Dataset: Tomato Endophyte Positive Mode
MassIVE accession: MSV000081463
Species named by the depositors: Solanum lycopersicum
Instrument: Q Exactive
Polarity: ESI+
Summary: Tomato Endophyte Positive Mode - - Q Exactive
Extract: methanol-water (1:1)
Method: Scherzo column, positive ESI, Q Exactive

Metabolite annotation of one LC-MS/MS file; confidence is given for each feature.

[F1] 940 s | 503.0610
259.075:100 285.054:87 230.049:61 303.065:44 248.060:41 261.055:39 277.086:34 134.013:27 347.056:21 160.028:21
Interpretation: No confident match or formula.

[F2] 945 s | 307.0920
158.060:100[C10H8NO+] 157.076:81[C10H9N2+] 130.065:71[C9H8N+] 175.087:55[C10H11N2O+] 261.087:42[C13H13N2O4+ loss of CH2O2] 243.077:16[C13H11N2O3+ loss of CH2O2 + H2O] 132.045:13[C8H6NO+] 289.082:10[C14H13N2O5+ loss of H2O] 201.066:9[C11H9N2O2+] 146.060:6[C9H8NO+]
Interpretation: Likely formula C14H14N2O6 ([M+H]+, ion C14H15N2O6+).

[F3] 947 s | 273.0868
159.092:100[C10H11N2+] 245.092:79[C13H13N2O3+ loss of CO] 227.082:67[C13H11N2O2+ loss of CH2O2] 185.071:53[C11H9N2O+ loss of C3H4O3] 170.060:46[C11H8NO+] 130.065:28[C9H8N+] 132.081:27[C9H10N+] 187.087:26[C11H11N2O+ loss of C3H2O3] 184.076:23[C12H10NO+ loss of C2H3NO3] 169.076:22[C11H9N2+]
Interpretation: The ion is C14H13N2O4+. Likely class: Carboxylic acids and derivatives.

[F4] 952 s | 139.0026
111.008:100[C5H3O3+ loss of CO] 129.018:23 116.972:11 139.003:8[C6H3O4+ (precursor)] 94.065:5 113.964:4 93.070:4 131.974:4 72.938:3 116.002:3
Interpretation: The ion is C6H3O4+.
Ranked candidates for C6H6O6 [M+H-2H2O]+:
Aconitic acid, O=C(O)C=C(CC(=O)O)C(=O)O, p=0.30
2,4-dioxohexanedioic acid, O=C(O)CC(=O)CC(=O)C(=O)O (in silico), p=0.03
none of these, p=0.67
